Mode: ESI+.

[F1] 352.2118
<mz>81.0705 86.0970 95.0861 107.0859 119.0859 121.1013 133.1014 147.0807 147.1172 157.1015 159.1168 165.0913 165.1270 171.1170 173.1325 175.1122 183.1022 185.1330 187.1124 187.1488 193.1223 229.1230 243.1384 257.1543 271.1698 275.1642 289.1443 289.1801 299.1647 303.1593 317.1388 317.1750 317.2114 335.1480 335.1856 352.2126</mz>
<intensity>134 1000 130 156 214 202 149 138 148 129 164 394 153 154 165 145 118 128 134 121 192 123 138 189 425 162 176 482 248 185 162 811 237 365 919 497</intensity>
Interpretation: The ion is C19H30NO5+. Elutes at 519 s.
Fragment ions: 81.0705 C6H9+; 95.0861 C7H11+; 107.0859 C8H11+; 119.0859 C9H11+; 121.1013 C9H13+; 133.1014 C10H13+; 147.0807 C10H11O+; 147.1172 C11H15+; 159.1168 C12H15+ loss of C7H15NO5; 165.0913 C10H13O2+ loss of C9H17NO3; 165.1270 C11H17O+ loss of C8H13NO4; 171.1170 C13H15+ loss of C6H15NO5; 173.1325 C13H17+ loss of C6H13NO5; 175.1122 C12H15O+ loss of C7H15NO4; 183.1022 C10H15O3+ loss of C9H15NO2; 185.1330 C14H17+ loss of C5H13NO5; 187.1124 C13H15O+ loss of C6H15NO4; 187.1488 C14H19+ loss of C5H11NO5; 193.1223 C12H17O2+ loss of C7H13NO3; 243.1384 C16H19O2+ loss of C3H11NO3; 257.1543 C17H21O2+ loss of C2H9NO3; 271.1698 C18H23O2+ loss of CH7NO3; 275.1642 C17H23O3+ loss of C2H7NO2; 289.1443 C17H21O4+ loss of C2H9NO; 289.1801 C18H25O3+ loss of CH5NO2; 299.1647 C19H23O3+ loss of 2 H2O + NH3; 303.1593 C18H23O4+ loss of CH7NO; 317.1750 C19H25O4+ loss of H2O + NH3; 335.1856 C19H27O5+ loss of NH3; 352.2126 C19H30NO5+ (precursor)

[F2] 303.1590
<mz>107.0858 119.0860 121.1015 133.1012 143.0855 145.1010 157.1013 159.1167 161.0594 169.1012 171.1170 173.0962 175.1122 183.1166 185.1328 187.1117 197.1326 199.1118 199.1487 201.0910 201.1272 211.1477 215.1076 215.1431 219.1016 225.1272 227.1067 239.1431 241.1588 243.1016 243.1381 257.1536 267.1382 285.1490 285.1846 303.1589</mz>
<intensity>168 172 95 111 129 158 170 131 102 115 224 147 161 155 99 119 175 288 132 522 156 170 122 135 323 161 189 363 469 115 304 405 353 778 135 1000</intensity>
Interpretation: The ion is C18H23O4+. Elutes at 519 s.
Fragment ions: 107.0858 C8H11+ loss of C10H12O4; 119.0860 C9H11+ loss of C9H12O4; 121.1015 C9H13+ loss of C9H10O4; 133.1012 C10H13+ loss of C8H10O4; 143.0855 C11H11+ loss of C7H12O4; 159.1167 C12H15+ loss of C6H8O4; 161.0594 C10H9O2+ loss of C8H14O2; 169.1012 C13H13+ loss of C5H10O4; 171.1170 C13H15+ loss of C5H8O4; 175.1122 C12H15O+ loss of C6H8O3; 183.1166 C14H15+ loss of C4H8O4; 185.1328 C14H17+ loss of C4H6O4; 187.1117 C13H15O+ loss of C5H8O3; 197.1326 C15H17+ loss of C3H6O4; 199.1118 C14H15O+ loss of C4H8O3; 199.1487 C15H19+ loss of C3H4O4; 201.0910 C13H13O2+ loss of C5H10O2; 201.1272 C14H17O+ loss of C4H6O3; 215.1076 C14H15O2+ loss of C4H8O2; 215.1431 C15H19O+ loss of C3H4O3; 219.1016 C13H15O3+ loss of C5H8O; 225.1272 C16H17O+ loss of C2H6O3; 227.1067 C15H15O2+ loss of C3H8O2; 239.1431 C17H19O+ loss of CH2O2 + H2O; 241.1588 C17H21O+ loss of CH2O3; 243.1016 C15H15O3+ loss of C3H8O; 243.1381 C16H19O2+ loss of C2H4O2; 257.1536 C17H21O2+ loss of CH2O2; 267.1382 C18H19O2+ loss of 2 H2O; 285.1490 C18H21O3+ loss of H2O; 303.1589 C18H23O4+ (precursor)

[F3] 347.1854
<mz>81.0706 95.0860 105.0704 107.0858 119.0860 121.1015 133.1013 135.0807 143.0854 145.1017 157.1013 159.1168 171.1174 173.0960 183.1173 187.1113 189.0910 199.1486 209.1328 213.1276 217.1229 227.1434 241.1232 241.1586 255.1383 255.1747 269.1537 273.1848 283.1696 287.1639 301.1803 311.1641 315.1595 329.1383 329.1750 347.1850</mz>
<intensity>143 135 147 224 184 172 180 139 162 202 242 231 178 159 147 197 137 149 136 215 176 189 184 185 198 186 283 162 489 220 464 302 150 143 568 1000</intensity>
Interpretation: The ion is C20H27O5+. Elutes at 521 s.
Fragment ions: 81.0706 C6H9+; 95.0860 C7H11+; 105.0704 C8H9+; 107.0858 C8H11+; 119.0860 C9H11+; 121.1015 C9H13+; 133.1013 C10H13+; 135.0807 C9H11O+; 143.0854 C11H11+; 159.1168 C12H15+ loss of C8H12O5; 171.1174 C13H15+ loss of C7H12O5; 183.1173 C14H15+ loss of C6H12O5; 189.0910 C12H13O2+ loss of C8H14O3; 199.1486 C15H19+ loss of C5H8O5; 209.1328 C16H17+ loss of C4H10O5; 213.1276 C15H17O+ loss of C5H10O4; 217.1229 C14H17O2+ loss of C6H10O3; 227.1434 C16H19O+ loss of C4H8O4; 241.1232 C16H17O2+ loss of C4H10O3; 241.1586 C17H21O+ loss of C3H6O4; 255.1383 C17H19O2+ loss of C3H8O3; 255.1747 C18H23O+ loss of C2H4O4; 269.1537 C18H21O2+ loss of C2H6O3; 283.1696 C19H23O2+ loss of CH2O2 + H2O; 301.1803 C19H25O3+ loss of CH2O2; 315.1595 C19H23O4+ loss of CH4O; 329.1750 C20H25O4+ loss of H2O; 347.1850 C20H27O5+ (precursor)

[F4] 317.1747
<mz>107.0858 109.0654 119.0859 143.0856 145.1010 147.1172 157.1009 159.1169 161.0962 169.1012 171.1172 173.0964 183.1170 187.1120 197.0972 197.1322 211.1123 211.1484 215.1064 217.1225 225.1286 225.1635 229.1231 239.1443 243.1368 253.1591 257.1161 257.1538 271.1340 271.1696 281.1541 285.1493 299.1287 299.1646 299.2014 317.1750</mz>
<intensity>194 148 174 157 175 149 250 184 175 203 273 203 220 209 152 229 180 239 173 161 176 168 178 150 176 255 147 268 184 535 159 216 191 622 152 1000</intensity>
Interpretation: The ion is C19H25O4+. Elutes at 523 s.
Fragment ions: 107.0858 C8H11+; 109.0654 C7H9O+; 119.0859 C9H11+ loss of C10H14O4; 143.0856 C11H11+ loss of C8H14O4; 147.1172 C11H15+ loss of C8H10O4; 159.1169 C12H15+ loss of C7H10O4; 161.0962 C11H13O+ loss of C8H12O3; 169.1012 C13H13+ loss of C6H12O4; 171.1172 C13H15+ loss of C6H10O4; 183.1170 C14H15+ loss of C5H10O4; 187.1120 C13H15O+ loss of C6H10O3; 197.0972 C14H13O+ loss of C5H12O3; 197.1322 C15H17+ loss of C4H8O4; 211.1123 C15H15O+ loss of C4H10O3; 211.1484 C16H19+ loss of C3H6O4; 215.1064 C14H15O2+ loss of C5H10O2; 217.1225 C14H17O2+ loss of C5H8O2; 225.1286 C16H17O+ loss of C3H8O3; 229.1231 C15H17O2+ loss of C4H8O2; 239.1443 C17H19O+ loss of C2H6O3; 253.1591 C18H21O+ loss of CH2O2 + H2O; 257.1538 C17H21O2+ loss of C2H4O2; 271.1340 C17H19O3+ loss of C2H6O; 271.1696 C18H23O2+ loss of CH2O2; 281.1541 C19H21O2+ loss of 2 H2O; 285.1493 C18H21O3+ loss of CH4O; 299.1646 C19H23O3+ loss of H2O; 317.1750 C19H25O4+ (precursor)

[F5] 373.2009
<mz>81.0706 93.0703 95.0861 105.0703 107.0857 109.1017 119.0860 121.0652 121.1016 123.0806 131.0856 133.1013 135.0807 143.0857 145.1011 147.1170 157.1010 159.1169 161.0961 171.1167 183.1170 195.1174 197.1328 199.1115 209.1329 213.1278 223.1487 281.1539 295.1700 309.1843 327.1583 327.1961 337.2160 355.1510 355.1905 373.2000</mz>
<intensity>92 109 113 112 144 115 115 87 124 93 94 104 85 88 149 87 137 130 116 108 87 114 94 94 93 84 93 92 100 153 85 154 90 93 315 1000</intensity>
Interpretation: The ion is C22H29O5+. Elutes at 525 s.
Fragment ions: 81.0706 C6H9+; 93.0703 C7H9+; 95.0861 C7H11+; 105.0703 C8H9+; 107.0857 C8H11+; 109.1017 C8H13+; 119.0860 C9H11+; 121.0652 C8H9O+; 121.1016 C9H13+; 123.0806 C8H11O+; 131.0856 C10H11+; 133.1013 C10H13+; 135.0807 C9H11O+; 143.0857 C11H11+; 147.1170 C11H15+; 159.1169 C12H15+; 161.0961 C11H13O+; 171.1167 C13H15+; 183.1170 C14H15+ loss of C8H14O5; 195.1174 C15H15+ loss of C7H14O5; 197.1328 C15H17+ loss of C7H12O5; 199.1115 C14H15O+ loss of C8H14O4; 209.1329 C16H17+ loss of C6H12O5; 213.1278 C15H17O+ loss of C7H12O4; 223.1487 C17H19+ loss of C5H10O5; 281.1539 C19H21O2+ loss of C3H8O3; 295.1700 C20H23O2+ loss of C2H6O3; 327.1961 C21H27O3+ loss of CH2O2; 355.1905 C22H27O4+ loss of H2O; 373.2000 C22H29O5+ (precursor)

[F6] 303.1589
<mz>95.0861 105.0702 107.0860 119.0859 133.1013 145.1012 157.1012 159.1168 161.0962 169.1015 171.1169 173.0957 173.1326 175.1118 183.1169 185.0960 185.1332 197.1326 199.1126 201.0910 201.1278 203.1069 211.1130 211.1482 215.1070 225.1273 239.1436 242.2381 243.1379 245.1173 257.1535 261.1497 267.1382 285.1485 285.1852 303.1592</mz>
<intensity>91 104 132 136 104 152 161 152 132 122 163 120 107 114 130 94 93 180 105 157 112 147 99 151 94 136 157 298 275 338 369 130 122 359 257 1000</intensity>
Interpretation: The ion is C18H23O4+. Elutes at 526 s.
Fragment ions: 95.0861 C7H11+; 105.0702 C8H9+ loss of C10H14O4; 107.0860 C8H11+ loss of C10H12O4; 119.0859 C9H11+ loss of C9H12O4; 133.1013 C10H13+ loss of C8H10O4; 159.1168 C12H15+ loss of C6H8O4; 161.0962 C11H13O+ loss of C7H10O3; 169.1015 C13H13+ loss of C5H10O4; 171.1169 C13H15+ loss of C5H8O4; 173.1326 C13H17+ loss of C5H6O4; 175.1118 C12H15O+ loss of C6H8O3; 183.1169 C14H15+ loss of C4H8O4; 185.0960 C13H13O+ loss of C5H10O3; 185.1332 C14H17+ loss of C4H6O4; 197.1326 C15H17+ loss of C3H6O4; 199.1126 C14H15O+ loss of C4H8O3; 201.0910 C13H13O2+ loss of C5H10O2; 201.1278 C14H17O+ loss of C4H6O3; 203.1069 C13H15O2+ loss of C5H8O2; 211.1130 C15H15O+ loss of C3H8O3; 211.1482 C16H19+ loss of C2H4O4; 215.1070 C14H15O2+ loss of C4H8O2; 225.1273 C16H17O+ loss of C2H6O3; 239.1436 C17H19O+ loss of CH2O2 + H2O; 243.1379 C16H19O2+ loss of C2H4O2; 245.1173 C15H17O3+ loss of C3H6O; 257.1535 C17H21O2+ loss of CH2O2; 261.1497 C16H21O3+ loss of C2H2O; 267.1382 C18H19O2+ loss of 2 H2O; 285.1485 C18H21O3+ loss of H2O; 303.1592 C18H23O4+ (precursor)

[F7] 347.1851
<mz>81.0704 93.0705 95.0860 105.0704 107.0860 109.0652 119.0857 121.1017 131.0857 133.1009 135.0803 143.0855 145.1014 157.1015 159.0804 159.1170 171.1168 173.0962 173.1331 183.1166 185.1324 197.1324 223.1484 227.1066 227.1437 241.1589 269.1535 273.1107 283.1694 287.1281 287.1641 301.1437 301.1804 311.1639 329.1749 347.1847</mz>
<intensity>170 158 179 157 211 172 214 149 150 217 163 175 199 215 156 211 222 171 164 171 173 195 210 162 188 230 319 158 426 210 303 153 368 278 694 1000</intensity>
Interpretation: The ion is C20H27O5+. Elutes at 527 s.
Fragment ions: 81.0704 C6H9+; 93.0705 C7H9+; 95.0860 C7H11+; 105.0704 C8H9+; 107.0860 C8H11+; 109.0652 C7H9O+; 119.0857 C9H11+; 121.1017 C9H13+; 131.0857 C10H11+; 133.1009 C10H13+; 135.0803 C9H11O+; 143.0855 C11H11+; 159.0804 C11H11O+ loss of C9H16O4; 159.1170 C12H15+ loss of C8H12O5; 171.1168 C13H15+ loss of C7H12O5; 173.1331 C13H17+ loss of C7H10O5; 183.1166 C14H15+ loss of C6H12O5; 185.1324 C14H17+ loss of C6H10O5; 197.1324 C15H17+ loss of C5H10O5; 223.1484 C17H19+ loss of C3H8O5; 227.1066 C15H15O2+ loss of C5H12O3; 227.1437 C16H19O+ loss of C4H8O4; 241.1589 C17H21O+ loss of C3H6O4; 269.1535 C18H21O2+ loss of C2H6O3; 283.1694 C19H23O2+ loss of CH2O2 + H2O; 287.1281 C17H19O4+ loss of C3H8O; 301.1437 C18H21O4+ loss of C2H6O; 301.1804 C19H25O3+ loss of CH2O2; 329.1749 C20H25O4+ loss of H2O; 347.1847 C20H27O5+ (precursor)

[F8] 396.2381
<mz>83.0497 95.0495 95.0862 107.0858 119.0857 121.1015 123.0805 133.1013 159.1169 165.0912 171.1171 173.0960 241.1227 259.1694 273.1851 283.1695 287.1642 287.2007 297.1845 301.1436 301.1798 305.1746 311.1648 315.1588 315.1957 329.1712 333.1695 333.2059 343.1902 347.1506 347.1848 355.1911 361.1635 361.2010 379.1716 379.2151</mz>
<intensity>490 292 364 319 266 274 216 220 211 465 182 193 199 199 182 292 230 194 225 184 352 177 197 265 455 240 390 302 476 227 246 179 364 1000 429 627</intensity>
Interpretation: C21H34NO6+; most likely C21H30O6 as [M+NH4]+. No structure assigned. Elutes at 527 s.
Fragment ions: 83.0497 C5H7O+; 95.0495 C6H7O+; 95.0862 C7H11+; 107.0858 C8H11+; 119.0857 C9H11+; 121.1015 C9H13+; 123.0805 C8H11O+; 133.1013 C10H13+; 159.1169 C12H15+; 165.0912 C10H13O2+; 171.1171 C13H15+; 259.1694 C17H23O2+ loss of C4H11NO4; 273.1851 C18H25O2+ loss of C3H9NO4; 283.1695 C19H23O2+ loss of C2H11NO4; 287.1642 C18H23O3+ loss of C3H11NO3; 287.2007 C19H27O2+ loss of C2H7NO4; 301.1436 C18H21O4+ loss of C3H13NO2; 311.1648 C20H23O3+ loss of CH11NO3; 315.1957 C20H27O3+ loss of CH7NO3; 361.2010 C21H29O5+ loss of H2O + NH3

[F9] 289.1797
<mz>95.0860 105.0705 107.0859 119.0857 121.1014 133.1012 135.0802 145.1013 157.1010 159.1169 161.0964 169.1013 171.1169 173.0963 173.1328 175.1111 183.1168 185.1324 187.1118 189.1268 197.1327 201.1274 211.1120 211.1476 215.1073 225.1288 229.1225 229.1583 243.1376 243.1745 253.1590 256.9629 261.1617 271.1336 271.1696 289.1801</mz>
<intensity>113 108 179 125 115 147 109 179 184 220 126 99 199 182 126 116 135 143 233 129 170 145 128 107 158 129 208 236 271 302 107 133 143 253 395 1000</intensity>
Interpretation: The ion is C18H25O3+. Elutes at 528 s.
Fragment ions: 95.0860 C7H11+ loss of C11H14O3; 105.0705 C8H9+ loss of C10H16O3; 107.0859 C8H11+ loss of C10H14O3; 119.0857 C9H11+ loss of C9H14O3; 121.1014 C9H13+ loss of C9H12O3; 133.1012 C10H13+ loss of C8H12O3; 135.0802 C9H11O+ loss of C9H14O2; 159.1169 C12H15+ loss of C6H10O3; 161.0964 C11H13O+ loss of C7H12O2; 169.1013 C13H13+ loss of C5H12O3; 171.1169 C13H15+ loss of C5H10O3; 173.1328 C13H17+ loss of C5H8O3; 183.1168 C14H15+ loss of C4H10O3; 185.1324 C14H17+ loss of C4H8O3; 187.1118 C13H15O+ loss of C5H10O2; 197.1327 C15H17+ loss of C3H8O3; 201.1274 C14H17O+ loss of C4H8O2; 211.1120 C15H15O+ loss of C3H10O2; 215.1073 C14H15O2+ loss of C4H10O; 225.1288 C16H17O+ loss of C2H8O2; 229.1225 C15H17O2+ loss of C3H8O; 243.1745 C17H23O+ loss of CH2O2; 253.1590 C18H21O+ loss of 2 H2O; 271.1696 C18H23O2+ loss of H2O; 289.1801 C18H25O3+ (precursor)

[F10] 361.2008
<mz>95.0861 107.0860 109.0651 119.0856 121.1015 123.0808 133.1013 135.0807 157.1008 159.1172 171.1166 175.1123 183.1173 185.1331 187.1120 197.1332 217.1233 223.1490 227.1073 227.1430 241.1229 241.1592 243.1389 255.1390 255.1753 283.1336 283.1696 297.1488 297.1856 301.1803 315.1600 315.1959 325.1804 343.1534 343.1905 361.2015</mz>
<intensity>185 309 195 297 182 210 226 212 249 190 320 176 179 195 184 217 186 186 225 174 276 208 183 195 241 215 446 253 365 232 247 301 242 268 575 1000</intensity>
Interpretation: The ion is C21H29O5+. Elutes at 529 s.
Fragment ions: 95.0861 C7H11+; 107.0860 C8H11+; 109.0651 C7H9O+; 119.0856 C9H11+; 121.1015 C9H13+; 123.0808 C8H11O+; 133.1013 C10H13+; 135.0807 C9H11O+; 159.1172 C12H15+; 171.1166 C13H15+ loss of C8H14O5; 175.1123 C12H15O+ loss of C9H14O4; 183.1173 C14H15+ loss of C7H14O5; 185.1331 C14H17+ loss of C7H12O5; 187.1120 C13H15O+ loss of C8H14O4; 197.1332 C15H17+ loss of C6H12O5; 217.1233 C14H17O2+ loss of C7H12O3; 223.1490 C17H19+ loss of C4H10O5; 227.1073 C15H15O2+ loss of C6H14O3; 227.1430 C16H19O+ loss of C5H10O4; 241.1229 C16H17O2+ loss of C5H12O3; 241.1592 C17H21O+ loss of C4H8O4; 243.1389 C16H19O2+ loss of C5H10O3; 255.1390 C17H19O2+ loss of C4H10O3; 255.1753 C18H23O+ loss of C3H6O4; 283.1336 C18H19O3+ loss of C3H10O2; 283.1696 C19H23O2+ loss of C2H6O3; 297.1488 C19H21O3+ loss of C2H8O2; 297.1856 C20H25O2+ loss of CH2O2 + H2O; 301.1803 C19H25O3+ loss of C2H4O2; 315.1600 C19H23O4+ loss of C2H6O; 315.1959 C20H27O3+ loss of CH2O2; 325.1804 C21H25O3+ loss of 2 H2O; 343.1905 C21H27O4+ loss of H2O; 361.2015 C21H29O5+ (precursor)

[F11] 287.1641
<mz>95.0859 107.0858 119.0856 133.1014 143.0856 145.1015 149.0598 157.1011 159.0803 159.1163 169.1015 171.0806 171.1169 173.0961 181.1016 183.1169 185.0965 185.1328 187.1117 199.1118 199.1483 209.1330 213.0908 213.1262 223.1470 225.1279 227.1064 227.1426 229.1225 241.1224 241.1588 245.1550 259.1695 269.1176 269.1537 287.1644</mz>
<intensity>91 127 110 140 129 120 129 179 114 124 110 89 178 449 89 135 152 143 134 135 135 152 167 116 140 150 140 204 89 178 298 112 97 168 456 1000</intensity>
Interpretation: The ion is C18H23O3+. Elutes at 529 s.
Fragment ions: 95.0859 C7H11+ loss of C11H12O3; 107.0858 C8H11+ loss of C10H12O3; 119.0856 C9H11+ loss of C9H12O3; 133.1014 C10H13+ loss of C8H10O3; 143.0856 C11H11+ loss of C7H12O3; 149.0598 C9H9O2+ loss of C9H14O; 159.0803 C11H11O+ loss of C7H12O2; 169.1015 C13H13+ loss of C5H10O3; 171.0806 C12H11O+ loss of C6H12O2; 171.1169 C13H15+ loss of C5H8O3; 181.1016 C14H13+ loss of C4H10O3; 183.1169 C14H15+ loss of C4H8O3; 185.0965 C13H13O+ loss of C5H10O2; 185.1328 C14H17+ loss of C4H6O3; 187.1117 C13H15O+ loss of C5H8O2; 199.1118 C14H15O+ loss of C4H8O2; 199.1483 C15H19+ loss of C3H4O3; 209.1330 C16H17+ loss of C2H6O3; 213.0908 C14H13O2+ loss of C4H10O; 225.1279 C16H17O+ loss of C2H6O2; 229.1225 C15H17O2+ loss of C3H6O; 241.1224 C16H17O2+ loss of C2H6O; 241.1588 C17H21O+ loss of CH2O2; 245.1550 C16H21O2+ loss of C2H2O; 259.1695 C17H23O2+ loss of CO; 269.1537 C18H21O2+ loss of H2O; 287.1644 C18H23O3+ (precursor)

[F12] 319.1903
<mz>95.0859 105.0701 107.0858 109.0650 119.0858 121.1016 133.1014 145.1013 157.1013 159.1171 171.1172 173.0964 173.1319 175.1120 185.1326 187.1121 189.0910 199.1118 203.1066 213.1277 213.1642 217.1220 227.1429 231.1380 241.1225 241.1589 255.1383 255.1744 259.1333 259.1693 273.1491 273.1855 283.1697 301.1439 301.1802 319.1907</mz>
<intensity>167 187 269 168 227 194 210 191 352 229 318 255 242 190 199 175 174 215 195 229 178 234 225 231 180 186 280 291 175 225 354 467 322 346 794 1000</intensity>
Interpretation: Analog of parthenolide (C=C1C(=O)OC2C1CCC(C)=CCCC1(C)OC21); mass difference +70.0419, +C4H6O. Likely C19H26O4, observed as [M+H]+. The link is tentative. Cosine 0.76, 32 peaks. Elutes at 529 s.
Fragment ions: 95.0859 C7H11+; 105.0701 C8H9+; 107.0858 C8H11+; 109.0650 C7H9O+; 119.0858 C9H11+; 121.1016 C9H13+ loss of C10H14O4; 133.1014 C10H13+ loss of C9H14O4; 159.1171 C12H15+ loss of C7H12O4; 171.1172 C13H15+ loss of C6H12O4; 175.1120 C12H15O+ loss of C7H12O3; 185.1326 C14H17+ loss of C5H10O4; 187.1121 C13H15O+ loss of C6H12O3; 189.0910 C12H13O2+ loss of C7H14O2; 199.1118 C14H15O+ loss of C5H12O3; 203.1066 C13H15O2+ loss of C6H12O2; 213.1277 C15H17O+ loss of C4H10O3; 217.1220 C14H17O2+ loss of C5H10O2; 227.1429 C16H19O+ loss of C3H8O3; 231.1380 C15H19O2+ loss of C4H8O2; 241.1225 C16H17O2+ loss of C3H10O2; 241.1589 C17H21O+ loss of C2H6O3; 255.1744 C18H23O+ loss of CH2O2 + H2O; 259.1333 C16H19O3+ loss of C3H8O; 259.1693 C17H23O2+ loss of C2H4O2; 273.1491 C17H21O3+ loss of C2H6O; 273.1855 C18H25O2+ loss of CH2O2; 283.1697 C19H23O2+ loss of 2 H2O; 301.1802 C19H25O3+ loss of H2O; 319.1907 C19H27O4+ (precursor)

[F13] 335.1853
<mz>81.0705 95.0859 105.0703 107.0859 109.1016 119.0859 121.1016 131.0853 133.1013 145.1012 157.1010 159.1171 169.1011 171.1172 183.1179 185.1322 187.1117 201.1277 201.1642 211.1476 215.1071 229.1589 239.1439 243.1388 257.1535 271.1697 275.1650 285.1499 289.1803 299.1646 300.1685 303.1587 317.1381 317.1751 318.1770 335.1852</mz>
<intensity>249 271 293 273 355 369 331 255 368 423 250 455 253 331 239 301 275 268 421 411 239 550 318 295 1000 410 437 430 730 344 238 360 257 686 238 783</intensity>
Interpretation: The ion is C19H27O5+. Elutes at 530 s.
Fragment ions: 81.0705 C6H9+; 95.0859 C7H11+; 105.0703 C8H9+; 107.0859 C8H11+; 109.1016 C8H13+; 119.0859 C9H11+; 121.1016 C9H13+; 131.0853 C10H11+; 133.1013 C10H13+; 159.1171 C12H15+ loss of C7H12O5; 169.1011 C13H13+ loss of C6H14O5; 171.1172 C13H15+ loss of C6H12O5; 183.1179 C14H15+ loss of C5H12O5; 185.1322 C14H17+ loss of C5H10O5; 187.1117 C13H15O+ loss of C6H12O4; 201.1277 C14H17O+ loss of C5H10O4; 201.1642 C15H21+ loss of C4H6O5; 215.1071 C14H15O2+ loss of C5H12O3; 229.1589 C16H21O+ loss of C3H6O4; 239.1439 C17H19O+ loss of C2H8O4; 243.1388 C16H19O2+ loss of C3H8O3; 257.1535 C17H21O2+ loss of C2H6O3; 271.1697 C18H23O2+ loss of CH2O2 + H2O; 275.1650 C17H23O3+ loss of C2H4O2; 285.1499 C18H21O3+ loss of CH6O2; 289.1803 C18H25O3+ loss of CH2O2; 299.1646 C19H23O3+ loss of 2 H2O; 317.1751 C19H25O4+ loss of H2O; 335.1852 C19H27O5+ (precursor)

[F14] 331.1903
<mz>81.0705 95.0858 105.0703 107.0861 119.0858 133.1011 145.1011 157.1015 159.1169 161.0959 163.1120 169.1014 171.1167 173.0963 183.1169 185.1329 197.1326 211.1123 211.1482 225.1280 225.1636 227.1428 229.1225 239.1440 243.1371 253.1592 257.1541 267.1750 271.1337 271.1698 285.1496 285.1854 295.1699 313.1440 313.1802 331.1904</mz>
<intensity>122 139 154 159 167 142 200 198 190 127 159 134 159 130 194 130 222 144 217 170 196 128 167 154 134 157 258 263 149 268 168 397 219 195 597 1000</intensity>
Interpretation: The ion is C20H27O4+. Elutes at 532 s.
Fragment ions: 81.0705 C6H9+; 95.0858 C7H11+; 105.0703 C8H9+; 107.0861 C8H11+; 119.0858 C9H11+; 133.1011 C10H13+ loss of C10H14O4; 159.1169 C12H15+ loss of C8H12O4; 161.0959 C11H13O+ loss of C9H14O3; 163.1120 C11H15O+ loss of C9H12O3; 169.1014 C13H13+ loss of C7H14O4; 171.1167 C13H15+ loss of C7H12O4; 183.1169 C14H15+ loss of C6H12O4; 185.1329 C14H17+ loss of C6H10O4; 197.1326 C15H17+ loss of C5H10O4; 211.1123 C15H15O+ loss of C5H12O3; 211.1482 C16H19+ loss of C4H8O4; 225.1280 C16H17O+ loss of C4H10O3; 225.1636 C17H21+ loss of C3H6O4; 227.1428 C16H19O+ loss of C4H8O3; 229.1225 C15H17O2+ loss of C5H10O2; 239.1440 C17H19O+ loss of C3H8O3; 253.1592 C18H21O+ loss of C2H6O3; 257.1541 C17H21O2+ loss of C3H6O2; 267.1750 C19H23O+ loss of CH2O2 + H2O; 271.1337 C17H19O3+ loss of C3H8O; 271.1698 C18H23O2+ loss of C2H4O2; 285.1496 C18H21O3+ loss of C2H6O; 285.1854 C19H25O2+ loss of CH2O2; 295.1699 C20H23O2+ loss of 2 H2O; 313.1802 C20H25O3+ loss of H2O; 331.1904 C20H27O4+ (precursor)

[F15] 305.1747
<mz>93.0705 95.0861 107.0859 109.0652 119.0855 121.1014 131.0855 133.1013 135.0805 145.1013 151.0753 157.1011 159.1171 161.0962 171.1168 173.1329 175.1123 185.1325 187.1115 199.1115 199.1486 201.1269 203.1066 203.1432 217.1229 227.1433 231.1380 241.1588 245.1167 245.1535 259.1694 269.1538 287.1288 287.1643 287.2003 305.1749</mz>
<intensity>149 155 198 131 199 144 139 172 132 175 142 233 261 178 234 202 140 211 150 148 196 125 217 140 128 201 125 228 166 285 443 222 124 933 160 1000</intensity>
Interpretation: The ion is C18H25O4+. Elutes at 532 s.
Fragment ions: 93.0705 C7H9+; 95.0861 C7H11+; 107.0859 C8H11+ loss of C10H14O4; 109.0652 C7H9O+ loss of C11H16O3; 119.0855 C9H11+ loss of C9H14O4; 121.1014 C9H13+ loss of C9H12O4; 131.0855 C10H11+ loss of C8H14O4; 133.1013 C10H13+ loss of C8H12O4; 135.0805 C9H11O+ loss of C9H14O3; 151.0753 C9H11O2+ loss of C9H14O2; 159.1171 C12H15+ loss of C6H10O4; 161.0962 C11H13O+ loss of C7H12O3; 171.1168 C13H15+ loss of C5H10O4; 173.1329 C13H17+ loss of C5H8O4; 175.1123 C12H15O+ loss of C6H10O3; 185.1325 C14H17+ loss of C4H8O4; 187.1115 C13H15O+ loss of C5H10O3; 199.1115 C14H15O+ loss of C4H10O3; 199.1486 C15H19+ loss of C3H6O4; 203.1066 C13H15O2+ loss of C5H10O2; 203.1432 C14H19O+ loss of C4H6O3; 217.1229 C14H17O2+ loss of C4H8O2; 227.1433 C16H19O+ loss of C2H6O3; 231.1380 C15H19O2+ loss of C3H6O2; 241.1588 C17H21O+ loss of CH2O2 + H2O; 245.1535 C16H21O2+ loss of C2H4O2; 259.1694 C17H23O2+ loss of CH2O2; 269.1538 C18H21O2+ loss of 2 H2O; 287.1643 C18H23O3+ loss of H2O; 305.1749 C18H25O4+ (precursor)

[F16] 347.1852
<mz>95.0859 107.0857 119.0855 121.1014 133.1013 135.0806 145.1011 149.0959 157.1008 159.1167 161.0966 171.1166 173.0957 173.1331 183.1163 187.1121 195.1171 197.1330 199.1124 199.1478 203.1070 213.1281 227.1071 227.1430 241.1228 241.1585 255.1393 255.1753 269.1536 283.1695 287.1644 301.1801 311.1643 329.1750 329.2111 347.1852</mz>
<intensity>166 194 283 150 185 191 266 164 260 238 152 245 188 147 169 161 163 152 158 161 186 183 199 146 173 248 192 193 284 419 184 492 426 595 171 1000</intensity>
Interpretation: The ion is C20H27O5+. Elutes at 533 s.
Fragment ions: 95.0859 C7H11+; 107.0857 C8H11+; 119.0855 C9H11+; 121.1014 C9H13+; 133.1013 C10H13+; 135.0806 C9H11O+; 149.0959 C10H13O+ loss of C10H14O4; 159.1167 C12H15+ loss of C8H12O5; 161.0966 C11H13O+ loss of C9H14O4; 171.1166 C13H15+ loss of C7H12O5; 173.1331 C13H17+ loss of C7H10O5; 187.1121 C13H15O+ loss of C7H12O4; 195.1171 C15H15+ loss of C5H12O5; 197.1330 C15H17+ loss of C5H10O5; 199.1124 C14H15O+ loss of C6H12O4; 203.1070 C13H15O2+ loss of C7H12O3; 213.1281 C15H17O+ loss of C5H10O4; 227.1071 C15H15O2+ loss of C5H12O3; 227.1430 C16H19O+ loss of C4H8O4; 241.1228 C16H17O2+ loss of C4H10O3; 241.1585 C17H21O+ loss of C3H6O4; 255.1393 C17H19O2+ loss of C3H8O3; 255.1753 C18H23O+ loss of C2H4O4; 269.1536 C18H21O2+ loss of C2H6O3; 283.1695 C19H23O2+ loss of CH2O2 + H2O; 287.1644 C18H23O3+ loss of C2H4O2; 301.1801 C19H25O3+ loss of CH2O2; 311.1643 C20H23O3+ loss of 2 H2O; 329.1750 C20H25O4+ loss of H2O; 347.1852 C20H27O5+ (precursor)

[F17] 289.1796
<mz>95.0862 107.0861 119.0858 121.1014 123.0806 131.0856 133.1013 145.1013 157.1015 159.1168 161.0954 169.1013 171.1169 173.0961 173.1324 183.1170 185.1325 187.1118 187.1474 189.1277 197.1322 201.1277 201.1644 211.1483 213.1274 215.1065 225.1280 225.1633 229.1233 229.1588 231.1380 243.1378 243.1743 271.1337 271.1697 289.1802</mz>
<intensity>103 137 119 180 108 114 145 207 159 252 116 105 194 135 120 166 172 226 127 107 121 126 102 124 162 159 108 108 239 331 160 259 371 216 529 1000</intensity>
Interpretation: The ion is C18H25O3+. Elutes at 535 s.
Fragment ions: 95.0862 C7H11+ loss of C11H14O3; 107.0861 C8H11+ loss of C10H14O3; 119.0858 C9H11+ loss of C9H14O3; 121.1014 C9H13+ loss of C9H12O3; 123.0806 C8H11O+ loss of C10H14O2; 131.0856 C10H11+ loss of C8H14O3; 133.1013 C10H13+ loss of C8H12O3; 159.1168 C12H15+ loss of C6H10O3; 169.1013 C13H13+ loss of C5H12O3; 171.1169 C13H15+ loss of C5H10O3; 173.1324 C13H17+ loss of C5H8O3; 183.1170 C14H15+ loss of C4H10O3; 185.1325 C14H17+ loss of C4H8O3; 187.1118 C13H15O+ loss of C5H10O2; 189.1277 C13H17O+ loss of C5H8O2; 197.1322 C15H17+ loss of C3H8O3; 201.1277 C14H17O+ loss of C4H8O2; 201.1644 C15H21+ loss of C3H4O3; 211.1483 C16H19+ loss of C2H6O3; 213.1274 C15H17O+ loss of C3H8O2; 215.1065 C14H15O2+ loss of C4H10O; 225.1280 C16H17O+ loss of C2H8O2; 229.1233 C15H17O2+ loss of C3H8O; 229.1588 C16H21O+ loss of C2H4O2; 231.1380 C15H19O2+ loss of C3H6O; 243.1378 C16H19O2+ loss of C2H6O; 243.1743 C17H23O+ loss of CH2O2; 271.1697 C18H23O2+ loss of H2O; 289.1802 C18H25O3+ (precursor)

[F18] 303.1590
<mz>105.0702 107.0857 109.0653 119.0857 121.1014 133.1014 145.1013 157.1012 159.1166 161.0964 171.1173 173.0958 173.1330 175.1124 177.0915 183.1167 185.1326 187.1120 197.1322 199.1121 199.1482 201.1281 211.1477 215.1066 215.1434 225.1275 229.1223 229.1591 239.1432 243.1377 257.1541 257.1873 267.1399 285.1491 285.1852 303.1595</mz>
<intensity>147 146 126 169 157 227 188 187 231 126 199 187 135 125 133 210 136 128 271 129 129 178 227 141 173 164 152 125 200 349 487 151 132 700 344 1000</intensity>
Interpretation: The ion is C18H23O4+. Elutes at 536 s.
Fragment ions: 105.0702 C8H9+ loss of C10H14O4; 107.0857 C8H11+ loss of C10H12O4; 109.0653 C7H9O+ loss of C11H14O3; 119.0857 C9H11+ loss of C9H12O4; 121.1014 C9H13+ loss of C9H10O4; 133.1014 C10H13+ loss of C8H10O4; 159.1166 C12H15+ loss of C6H8O4; 161.0964 C11H13O+ loss of C7H10O3; 171.1173 C13H15+ loss of C5H8O4; 173.1330 C13H17+ loss of C5H6O4; 175.1124 C12H15O+ loss of C6H8O3; 177.0915 C11H13O2+ loss of C7H10O2; 183.1167 C14H15+ loss of C4H8O4; 185.1326 C14H17+ loss of C4H6O4; 187.1120 C13H15O+ loss of C5H8O3; 197.1322 C15H17+ loss of C3H6O4; 199.1121 C14H15O+ loss of C4H8O3; 199.1482 C15H19+ loss of C3H4O4; 201.1281 C14H17O+ loss of C4H6O3; 215.1066 C14H15O2+ loss of C4H8O2; 215.1434 C15H19O+ loss of C3H4O3; 225.1275 C16H17O+ loss of C2H6O3; 229.1223 C15H17O2+ loss of C3H6O2; 229.1591 C16H21O+ loss of C2H2O3; 239.1432 C17H19O+ loss of CH2O2 + H2O; 257.1541 C17H21O2+ loss of CH2O2; 285.1491 C18H21O3+ loss of H2O; 303.1595 C18H23O4+ (precursor)

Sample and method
Source given for the study: environmental samples
MS platform: Q Exactive
Preparation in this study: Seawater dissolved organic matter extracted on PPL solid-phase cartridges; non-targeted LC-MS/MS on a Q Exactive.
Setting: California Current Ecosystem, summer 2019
Extract: PPL solid-phase extraction
Material: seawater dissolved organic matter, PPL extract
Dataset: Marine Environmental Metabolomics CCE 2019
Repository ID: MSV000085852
